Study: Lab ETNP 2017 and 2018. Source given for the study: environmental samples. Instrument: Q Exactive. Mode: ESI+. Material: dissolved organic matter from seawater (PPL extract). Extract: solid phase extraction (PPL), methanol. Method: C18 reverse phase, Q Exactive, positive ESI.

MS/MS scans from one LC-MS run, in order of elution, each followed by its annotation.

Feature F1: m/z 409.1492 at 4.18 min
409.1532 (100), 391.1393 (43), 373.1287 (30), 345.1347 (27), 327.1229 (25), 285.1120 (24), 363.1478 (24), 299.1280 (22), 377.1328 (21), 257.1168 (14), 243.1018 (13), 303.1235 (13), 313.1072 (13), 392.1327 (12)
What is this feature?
No annotation.

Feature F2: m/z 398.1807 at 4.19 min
363.1447 (100, C19H23O7+ (H2O + NH3 lost)), 345.1336 (65, C19H21O6+ (2 H2O + NH3 lost)), 363.1065 (60), 381.1601 (57), 317.1381 (56, C18H21O5+ (CH7NO3 lost)), 381.1105 (48), 317.1017 (45, C17H17O6+ (C2H11NO2 lost)), 299.1277 (40, C18H19O4+ (CH9NO4 lost)), 398.1830 (39, C19H28NO8+ precursor), 271.1322 (37, C17H19O3+), 335.1129 (36, C17H19O7+ (C2H9NO lost)), 380.1318 (33), 327.1226 (25, C19H19O5+ (H9NO3 lost)), 335.1508 (24)
Identity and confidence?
Ion C19H28NO8+, likely [M+NH4]+ of C19H24O8; structure open. (p = 0.97)

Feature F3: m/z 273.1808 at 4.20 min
256.1541 (100, C13H22NO4+ (NH3 lost)), 114.0913 (97, C6H12NO+), 224.1281 (87, C12H18NO3+ (CH7NO lost)), 96.0807 (53, C6H10N+), 206.1176 (52, C12H16NO2+ (CH9NO2 lost)), 129.0909 (42, C7H13O2+), 228.1594 (37, C12H22NO3+ (CH3NO lost)), 273.1808 (22, C13H25N2O4+ precursor), 128.0706 (17, C6H10NO2+), 146.1175 (14, C7H16NO2+), 178.1226 (14, C11H16NO+ (C2H9NO3 lost)), 100.0757 (11, C5H10NO+), 180.1382 (9, C11H18NO+ (C2H7NO3 lost)), 111.0440 (9, C6H7O2+)
Which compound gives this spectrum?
Ion C13H25N2O4+, likely [M+H]+ of C13H24N2O4; structure open. Likely class: Fatty Acyls. (p = 0.97).
Structure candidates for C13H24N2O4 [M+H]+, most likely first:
- COC(=O)CCCCCNC(=O)CCCCC(N)=O (in silico) 0.19
- something else 0.81

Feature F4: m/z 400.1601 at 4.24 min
365.1229 (100, C18H21O8+ (H2O + NH3 lost)), 319.1171 (76, C17H19O6+ (CH7NO3 lost)), 383.1309 (71), 347.1115 (68, C18H19O7+ (2 H2O + NH3 lost)), 337.1280 (67, C17H21O7+ (CH5NO2 lost)), 347.1496 (50), 273.1118 (48, C16H17O4+), 365.1606 (47), 301.1060 (38, C17H17O5+ (CH9NO4 lost)), 301.1432 (36), 319.1537 (35), 291.1230 (32, C16H19O5+), 259.0969 (32, C15H15O4+), 329.1387 (31)
Best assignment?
Ion C18H26NO9+, likely [M+NH4]+ of C18H22O9; structure open. (p = 0.97)

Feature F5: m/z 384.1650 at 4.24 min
349.1279 (100, C18H21O7+ (H2O + NH3 lost)), 367.1377 (71, C18H23O8+ (NH3 lost)), 303.1220 (58, C17H19O5+ (CH7NO3 lost)), 331.1174 (51, C18H19O6+ (2 H2O + NH3 lost)), 321.1328 (46, C17H21O6+ (CH5NO2 lost)), 384.1643 (34, C18H26NO8+ precursor), 331.1544 (31), 349.1655 (31), 285.1121 (29, C17H17O4+ (CH9NO4 lost)), 257.1168 (27, C16H17O3+), 289.1071 (24, C16H17O5+ (C2H9NO3 lost)), 275.1271 (24, C16H19O4+), 303.1584 (20), 215.1068 (19, C14H15O2+)
Annotation?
Ion formula C18H26NO8+; adduct and structure open. (p = 1.00)

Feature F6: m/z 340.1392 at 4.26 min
266.1021 (100, C13H16NO5+ (C3H6O2 lost)), 248.0916 (67, C13H14NO4+ (C3H8O3 lost)), 206.0812 (32, C11H12NO3+), 340.1391 (32, C16H22NO7+ precursor), 162.0911 (17, C10H12NO+), 308.1125 (11, C15H18NO6+ (CH4O lost)), 280.1182 (9, C14H18NO5+ (C2H4O2 lost)), 322.1281 (8, C16H20NO6+ (H2O lost)), 305.1376 (6), 323.1447 (5), 323.1177 (5), 305.1017 (5, C16H17O6+ (H2O + NH3 lost)), 262.1087 (4), 294.1349 (4)
What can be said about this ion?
Ion C16H22NO7+, likely [M+H]+ of C16H21NO7; structure open. (p = 0.78)

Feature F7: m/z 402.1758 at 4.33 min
349.1280 (100, C18H21O7+ (2 H2O + NH3 lost)), 367.1408 (93), 321.1331 (88, C17H21O6+ (CH7NO3 lost)), 303.1225 (69, C17H19O5+ (CH9NO4 lost)), 367.0959 (60), 321.0958 (48, C16H17O7+ (C2H11NO2 lost)), 331.1176 (47, C18H19O6+ (H9NO3 lost)), 385.1518 (45), 339.1432 (45, C17H23O7+ (CH5NO2 lost)), 289.1065 (45, C16H17O5+), 307.1169 (45, C16H19O6+ (C2H9NO3 lost)), 339.1059 (40, C16H19O8+ (C2H9NO lost)), 349.1657 (36), 275.1276 (35, C16H19O4+)
What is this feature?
Ion C18H28NO9+, likely [M+NH4]+ of C18H24O9; structure open. (p = 0.98)

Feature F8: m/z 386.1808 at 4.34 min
351.1445 (100, C18H23O7+ (H2O + NH3 lost)), 333.1332 (88, C18H21O6+ (2 H2O + NH3 lost)), 305.1378 (79, C17H21O5+ (CH7NO3 lost)), 351.1075 (74), 287.1282 (59, C17H19O4+ (CH9NO4 lost)), 369.1578 (52), 369.1129 (48), 323.1176 (45), 323.1424 (44), 305.1017 (41, C16H17O6+ (C2H11NO2 lost)), 245.1175 (32, C15H17O3+), 315.1223 (32, C18H19O5+ (H9NO3 lost)), 259.1329 (30, C16H19O3+), 291.1235 (29, C16H19O5+ (C2H9NO3 lost))
Annotation?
Ion C18H28NO8+, likely [M+NH4]+ of C18H24O8; structure open. (p = 0.98)

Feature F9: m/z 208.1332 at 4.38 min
98.0964 (100, C6H12N+), 208.1331 (72, C12H18NO2+ precursor), 180.1383 (69, C11H18NO+ (CO lost)), 84.9598 (61), 143.9970 (18), 102.9706 (13), 125.9862 (8), 149.0594 (8, C9H9O2+ (C3H9N lost)), 124.0757 (4, C7H10NO+ (C5H8O lost)), 83.0491 (3), 190.0866 (3), 111.0443 (3), 120.9804 (3), 94.0734 (3)
Identity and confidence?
Ion formula C12H18NO2+; adduct and structure open. (p = 0.99).
Structure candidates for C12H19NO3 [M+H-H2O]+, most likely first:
- 6-[bis(prop-2-enyl)amino]-6-oxohexanoic acid, C=CCN(CC=C)C(=O)CCCCC(=O)O 0.25
- something else 0.75

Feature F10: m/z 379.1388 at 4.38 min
379.1391 (100, C19H23O8+ precursor), 361.1286 (36, C19H21O7+ (H2O lost)), 315.1231 (32, C18H19O5+ (CH2O2 + H2O lost)), 333.1350 (28), 361.1686 (24), 315.1591 (23), 269.1175 (22, C17H17O3+), 241.1229 (21, C16H17O2+), 157.1015 (20, C12H13+), 213.0914 (20, C14H13O2+), 255.1020 (20, C16H15O3+), 301.1073 (19, C17H17O5+ (C2H6O3 lost)), 273.1119 (19, C16H17O4+), 173.0964 (17, C12H13O+)
Identity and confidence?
Ion formula C19H23O8+; adduct and structure open. (p = 0.99)

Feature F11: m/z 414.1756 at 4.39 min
379.1394 (100, C19H23O8+ (H2O + NH3 lost)), 361.1285 (60, C19H21O7+ (2 H2O + NH3 lost)), 333.1335 (59, C18H21O6+ (CH7NO3 lost)), 315.1225 (45, C18H19O5+ (CH9NO4 lost)), 351.1448 (43, C18H23O7+ (CH5NO2 lost)), 397.1519 (38), 287.1275 (35, C17H19O4+), 319.1176 (33, C17H19O6+ (C2H9NO3 lost)), 379.1008 (30), 273.1122 (30, C16H17O4+), 343.1186 (27, C19H19O6+ (H9NO3 lost)), 301.1065 (25, C17H17O5+), 229.1222 (23, C15H17O2+), 305.1382 (22, C17H21O5+)
Annotation?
Ion C19H28NO9+, likely [M+NH4]+ of C19H24O9; structure open. (p = 0.98)

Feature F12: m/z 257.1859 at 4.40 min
98.0964 (100, C6H12N+), 208.1333 (20, C12H18NO2+ (CH7NO lost)), 240.1595 (15, C13H22NO3+ (NH3 lost)), 212.1646 (11, C12H22NO2+ (CH3NO lost)), 128.0706 (8, C6H10NO2+), 100.0757 (6, C5H10NO+), 225.1595 (5, C12H21N2O2+ (CH4O lost)), 81.0700 (5, C6H9+), 222.1492 (5, C13H20NO2+ (H2O + NH3 lost)), 111.0440 (5, C6H7O2+), 180.1384 (4, C11H18NO+ (C2H7NO2 lost)), 130.1228 (2)
Best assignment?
Ion C13H25N2O3+, likely [M+H]+ of C13H24N2O3; structure open. (p = 0.89)

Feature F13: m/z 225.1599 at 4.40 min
98.0964 (100, C6H12N+), 208.1333 (42, C12H18NO2+ (NH3 lost)), 180.1383 (23, C11H18NO+ (CH3NO lost)), 128.0707 (12, C6H10NO2+ (C6H11N lost)), 225.1598 (10, C12H21N2O2+ precursor), 100.0756 (9, C5H10NO+), 111.0442 (7, C6H7O2+)
Identity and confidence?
Ion formula C12H21N2O2+; adduct and structure open. (p = 0.99)

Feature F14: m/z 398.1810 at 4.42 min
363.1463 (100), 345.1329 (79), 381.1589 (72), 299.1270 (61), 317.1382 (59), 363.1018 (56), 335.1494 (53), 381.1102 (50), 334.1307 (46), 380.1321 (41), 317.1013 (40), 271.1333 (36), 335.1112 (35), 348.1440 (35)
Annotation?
Unassigned.

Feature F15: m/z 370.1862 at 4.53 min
335.1491 (100, C18H23O6+ (H2O + NH3 lost)), 335.1122 (90), 353.1223 (77), 353.1602 (76, C18H25O7+ (NH3 lost)), 317.1378 (70, C18H21O5+ (2 H2O + NH3 lost)), 289.1432 (63, C17H21O4+ (CH7NO3 lost)), 289.1065 (47, C16H17O5+ (C2H11NO2 lost)), 307.1175 (36, C16H19O6+ (C2H9NO lost)), 317.1013 (34), 271.1322 (31, C17H19O3+ (CH9NO4 lost)), 261.1127 (28, C15H17O4+), 307.1540 (28, C17H23O5+ (CH5NO2 lost)), 352.1404 (27), 299.1279 (26, C18H19O4+ (H9NO3 lost))
Which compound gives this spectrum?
Ion C18H28NO7+, likely [M+NH4]+ of C18H24O7; structure open. (p = 0.98)

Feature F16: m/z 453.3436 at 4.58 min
453.3434 (100, C24H45N4O4+ precursor), 435.3327 (35, C24H43N4O3+ (H2O lost)), 213.1961 (19, C12H25N2O+), 100.1120 (16, C6H14N+), 196.1696 (16, C12H22NO+), 326.2806 (14, C18H36N3O2+), 114.0914 (13, C6H12NO+), 322.2488 (8, C18H32N3O2+), 389.1646 (4), 417.1512 (4), 209.1648 (3, C12H21N2O+), 309.2526 (2, C18H33N2O2+), 308.2697 (2, C18H34N3O+), 418.1575 (2)
Which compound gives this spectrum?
Ion C24H45N4O4+, likely [M+H]+ of C24H44N4O4; structure open. (p = 0.95).
Structure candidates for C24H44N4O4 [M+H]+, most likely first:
- O=C1CCCCCNC(=O)CCCCCNC(=O)CCCCC(=O)NCCCCCCN1 (in silico) 0.09
- O=C1CCCCC(=O)NCCCCCCNC(=O)CCCCC(=O)NCCCCCCN1 0.08
- O=C1CCCCCNC(=O)CCCCCNC(=O)CCCCCNC(=O)CCCCCN1 0.06
- something else 0.77

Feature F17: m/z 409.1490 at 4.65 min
409.1483 (100, C20H25O9+ precursor), 391.1382 (47, C20H23O8+ (H2O lost)), 299.1265 (30, C18H19O4+), 345.1348 (29, C19H21O6+ (CH2O2 + H2O lost)), 327.1234 (26, C19H19O5+ (CH6O4 lost)), 373.1284 (25, C20H21O7+ (2 H2O lost)), 363.1458 (24), 257.1170 (20, C16H17O3+), 377.1257 (19), 331.1179 (19, C18H19O6+ (C2H6O3 lost)), 197.0958 (19, C14H13O+), 243.1005 (18, C15H15O3+), 225.1277 (18, C16H17O+), 355.1161 (17, C20H19O6+ (3 H2O lost))
What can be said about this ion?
Ion formula C20H25O9+; adduct and structure open. (p = 0.99)

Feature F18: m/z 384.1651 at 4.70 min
349.1281 (100, C18H21O7+ (H2O + NH3 lost)), 367.1379 (72, C18H23O8+ (NH3 lost)), 303.1223 (60, C17H19O5+ (CH7NO3 lost)), 331.1170 (47, C18H19O6+ (2 H2O + NH3 lost)), 321.1336 (46, C17H21O6+ (CH5NO2 lost)), 349.1656 (43), 331.1548 (34), 303.1587 (28), 257.1180 (25, C16H17O3+), 243.1010 (23, C15H15O3+), 140.1434 (22), 275.1278 (21, C16H19O4+), 285.1126 (21, C17H17O4+ (CH9NO4 lost)), 215.1068 (20, C14H15O2+)
What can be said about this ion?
Ion formula C18H26NO8+; adduct and structure open. (p = 1.00)

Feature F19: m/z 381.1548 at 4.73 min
381.1559 (100, C19H25O8+ precursor), 363.1454 (56, C19H23O7+ (H2O lost)), 317.1392 (52, C18H21O5+ (CH2O2 + H2O lost)), 271.1344 (37), 257.1169 (36, C16H17O3+), 299.1278 (32, C18H19O4+ (CH6O4 lost)), 303.1225 (30, C17H19O5+ (C2H6O3 lost)), 243.1377 (29, C16H19O2+), 345.1342 (29, C19H21O6+ (2 H2O lost)), 201.0913 (26, C13H13O2+), 364.1438 (25), 229.1224 (25, C15H17O2+), 215.1070 (24, C14H15O2+), 187.1114 (24, C13H15O+)
Annotation?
Ion C19H25O8+, likely [M+H]+ of C19H24O8; structure open. (p = 0.92).
Structure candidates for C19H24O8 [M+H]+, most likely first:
- Cedronolactone E, CC1C(O)C2=C3C(C)(CC4OC(=O)C(O)C1C34CO)C1OC(=O)CC1(C)O2 0.05
- CC(C)c1oc(=O)cc2c1C(O)C1OC(=O)C3(C)C(O)C(O)C(O)C2(C)C13 (in silico) 0.05
- CC(C)C1OC(=O)C=C2C3(C)C(O)C(O)C(O)C4(C)C(=O)OC(C43)C3OC213 (in silico) 0.03
- CC(C)c1oc(=O)cc2c1C(O)C1OC(=O)C3(C)CC(O)C(O)C2(C)C13O (in silico) 0.03
- something else 0.84

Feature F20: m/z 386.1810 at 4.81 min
351.1441 (100, C18H23O7+ (H2O + NH3 lost)), 210.1493 (50, C12H20NO2+), 333.1331 (50, C18H21O6+ (2 H2O + NH3 lost)), 369.1564 (47), 323.1490 (45, C17H23O6+ (CH5NO2 lost)), 305.1378 (42, C17H21O5+ (CH7NO3 lost)), 287.1271 (41, C17H19O4+ (CH9NO4 lost)), 242.1753 (35, C13H24NO3+), 351.1065 (34), 323.1122 (30, C16H19O7+ (C2H9NO lost)), 291.1222 (29, C16H19O5+ (C2H9NO3 lost)), 305.1022 (23, C16H17O6+ (C2H11NO2 lost)), 369.1107 (23), 259.1346 (22)
What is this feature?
Ion formula C18H28NO8+; adduct and structure open. (p = 1.00)

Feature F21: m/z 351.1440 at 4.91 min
351.1454 (100, C18H23O7+ precursor), 333.1342 (69, C18H21O6+ (H2O lost)), 287.1284 (51, C17H19O4+ (CH2O2 + H2O lost)), 227.1071 (39, C15H15O2+), 305.1398 (37), 157.1015 (35, C12H13+), 245.1171 (34, C15H17O3+), 315.1208 (33), 259.1332 (31, C16H19O3+ (C2H4O4 lost)), 161.0962 (30, C11H13O+), 273.1123 (29, C16H17O4+ (C2H6O3 lost)), 241.1228 (29, C16H17O2+), 269.1172 (28, C17H17O3+ (CH6O4 lost)), 173.0960 (27, C12H13O+)
What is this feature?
Ion formula C18H23O7+; adduct and structure open. (p = 1.00)

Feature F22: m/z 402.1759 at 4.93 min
367.1382 (100, C18H23O8+ (H2O + NH3 lost)), 349.1276 (58, C18H21O7+ (2 H2O + NH3 lost)), 339.1439 (44, C17H23O7+ (CH5NO2 lost)), 321.1332 (43, C17H21O6+ (CH7NO3 lost)), 289.1068 (40, C16H17O5+), 275.1271 (38, C16H19O4+), 385.1504 (38, C18H25O9+ (NH3 lost)), 303.1221 (37, C17H19O5+ (CH9NO4 lost)), 261.1119 (34, C15H17O4+), 307.1164 (32, C16H19O6+ (C2H9NO3 lost)), 335.1121 (31, C17H19O7+ (CH9NO2 lost)), 353.1245 (30, C17H21O8+ (CH7NO lost)), 331.1168 (30, C18H19O6+ (H9NO3 lost)), 279.1213 (29)
Best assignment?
Ion C18H28NO9+, likely [M+NH4]+ of C18H24O9; structure open. (p = 0.96)

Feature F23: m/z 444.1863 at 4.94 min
409.1476 (100, C20H25O9+ (H2O + NH3 lost)), 391.1366 (96), 363.1438 (92, C19H23O7+ (CH7NO3 lost)), 345.1334 (54, C19H21O6+ (CH9NO4 lost)), 317.1377 (48, C18H21O5+), 349.1290 (48, C18H21O7+ (C2H9NO3 lost)), 381.1549 (42, C19H25O8+ (CH5NO2 lost)), 427.1591 (37, C20H27O10+ (NH3 lost)), 331.1175 (36, C18H19O6+), 373.1273 (33, C20H21O7+ (H9NO3 lost)), 303.1225 (32, C17H19O5+), 257.1167 (32), 275.1281 (31, C16H19O4+), 321.1331 (31, C17H21O6+)
Identity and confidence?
Ion C20H30NO10+, likely [M+NH4]+ of C20H26O10; structure open. (p = 0.97)

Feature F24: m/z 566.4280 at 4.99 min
566.4281 (100, C30H56N5O5+ precursor), 548.4166 (26, C30H54N5O4+ (H2O lost)), 114.0915 (18, C6H12NO+), 213.1963 (16, C12H25N2O+), 196.1699 (15, C12H22NO+), 100.1119 (13, C6H14N+), 326.2809 (9, C18H36N3O2+), 209.1648 (9, C12H21N2O+), 439.3656 (8), 435.3317 (8, C24H43N4O3+), 322.2475 (4, C18H32N3O2+), 309.2521 (4, C16H31N5O+•), 339.2740 (3, C18H35N4O2+), 210.1489 (3, C12H20NO2+)
What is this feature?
Ion C30H56N5O5+, likely [M+H]+ of C30H55N5O5; structure open. Likely class: Lactams. (p = 0.94)

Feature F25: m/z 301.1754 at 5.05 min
114.0913 (100, C6H12NO+), 224.1282 (65, C12H18NO3+ (C2H7NO2 lost)), 256.1538 (53, C13H22NO4+ (CH3NO lost)), 96.0808 (38, C6H10N+), 206.1174 (37, C12H16NO2+ (C2H9NO3 lost)), 129.0910 (23, C7H13O2+), 228.1599 (21, C12H22NO3+ (C2H3NO2 lost)), 178.1228 (10, C11H16NO+), 255.1397 (5), 180.1387 (5, C11H18NO+), 146.1180 (4), 183.1173 (3), 97.0647 (3), 301.1744 (3, C14H25N2O5+ precursor)
Identity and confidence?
Ion formula C14H25N2O5+; adduct and structure open. Likely class: Fatty Acyls. (p = 0.96)

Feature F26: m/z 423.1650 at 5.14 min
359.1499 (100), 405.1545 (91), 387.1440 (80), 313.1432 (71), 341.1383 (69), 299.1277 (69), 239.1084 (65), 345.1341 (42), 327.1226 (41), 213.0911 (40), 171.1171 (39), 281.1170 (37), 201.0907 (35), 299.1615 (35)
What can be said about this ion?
Unknown.

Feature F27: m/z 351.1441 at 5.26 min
351.1440 (100, C18H23O7+ precursor), 333.1332 (51, C18H21O6+ (H2O lost)), 287.1273 (47, C17H19O4+ (CH2O2 + H2O lost)), 305.1382 (38, C17H21O5+ (CH2O2 lost)), 333.1707 (32), 245.1183 (29, C15H17O3+), 259.1331 (28, C16H19O3+ (C2H4O4 lost)), 171.1168 (27, C13H15+), 157.1016 (25, C12H13+), 315.1593 (24), 287.1635 (23), 199.1121 (23, C14H15O+), 159.0807 (23, C11H11O+), 315.1229 (22, C18H19O5+ (2 H2O lost))
Best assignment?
Ion formula C18H23O7+; adduct and structure open. (p = 1.00)

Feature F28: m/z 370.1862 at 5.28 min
335.1490 (100, C18H23O6+ (H2O + NH3 lost)), 353.1595 (74, C18H25O7+ (NH3 lost)), 289.1429 (61, C17H21O4+ (CH7NO3 lost)), 335.1120 (47), 317.1379 (45, C18H21O5+ (2 H2O + NH3 lost)), 307.1538 (40, C17H23O5+ (CH5NO2 lost)), 353.1223 (35), 271.1331 (27, C17H19O3+ (CH9NO4 lost)), 229.1225 (27, C15H17O2+), 307.1169 (25, C16H19O6+ (C2H9NO lost)), 289.1071 (24, C16H17O5+ (C2H11NO2 lost)), 243.1383 (23, C16H19O2+), 217.1221 (23, C14H17O2+), 261.1123 (21, C15H17O4+)
What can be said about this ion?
Ion C18H28NO7+, likely [M+NH4]+ of C18H24O7; structure open. (p = 0.98)

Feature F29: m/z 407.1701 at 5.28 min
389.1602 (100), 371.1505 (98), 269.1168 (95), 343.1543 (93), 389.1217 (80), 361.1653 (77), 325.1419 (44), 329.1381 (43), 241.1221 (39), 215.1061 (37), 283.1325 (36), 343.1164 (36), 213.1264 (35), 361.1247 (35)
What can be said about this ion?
No confident match or formula.

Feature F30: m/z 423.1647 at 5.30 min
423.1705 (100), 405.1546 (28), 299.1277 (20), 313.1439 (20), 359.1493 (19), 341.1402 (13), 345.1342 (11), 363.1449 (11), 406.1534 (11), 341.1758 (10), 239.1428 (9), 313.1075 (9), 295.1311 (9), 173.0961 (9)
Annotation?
No annotation.

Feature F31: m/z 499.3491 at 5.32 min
210.1486 (100, C12H20NO2+), 499.3473 (80, C25H47N4O6+ precursor), 182.1539 (53, C11H20NO+), 114.0914 (47, C6H12NO+), 482.3218 (42, C25H44N3O6+ (NH3 lost)), 129.0905 (41, C7H13O2+), 256.1538 (40, C13H22NO4+), 224.1286 (34, C12H18NO3+), 100.1122 (32, C6H14N+), 337.2117 (32, C18H29N2O4+), 244.2029 (31), 206.1178 (27, C12H16NO2+), 209.1647 (26, C12H21N2O+), 354.2374 (25, C18H32N3O4+)
Best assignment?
Ion C25H47N4O6+, likely [M+H]+ of C25H46N4O6; structure open. (p = 0.99)

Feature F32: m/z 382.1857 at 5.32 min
365.1599 (100, C19H25O7+ (NH3 lost)), 347.1494 (94, C19H23O6+ (H2O + NH3 lost)), 319.1542 (71, C18H23O5+ (CH5NO2 lost)), 301.1432 (71, C18H21O4+ (CH7NO3 lost)), 365.1216 (44), 382.1889 (42, C19H28NO7+ precursor), 329.1382 (39, C19H21O5+ (2 H2O + NH3 lost)), 347.1115 (33), 319.1171 (26, C17H19O6+ (C2H9NO lost)), 283.1322 (25, C18H19O3+ (CH9NO4 lost)), 364.1436 (23), 273.1483 (21, C17H21O3+), 255.1378 (20, C17H19O2+), 273.1140 (19)
Best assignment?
Ion C19H28NO7+, likely [M+NH4]+ of C19H24O7; structure open. (p = 0.96)

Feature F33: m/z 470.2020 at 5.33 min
435.1660 (100, C22H27O9+ (H2O + NH3 lost)), 417.1513 (48), 389.1601 (47, C21H25O7+ (CH7NO3 lost)), 371.1480 (43, C21H23O6+ (CH9NO4 lost)), 357.1332 (36, C20H21O6+), 329.1378 (29, C19H21O5+), 269.1153 (28), 315.1227 (28), 375.1440 (27, C20H23O7+ (C2H9NO3 lost)), 343.1534 (25, C20H23O5+), 407.1746 (25), 453.1797 (23), 311.1273 (16, C19H19O4+), 301.1415 (15)
Best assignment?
Ion C22H32NO10+, likely [M+NH4]+ of C22H28O10; structure open. (p = 0.92)
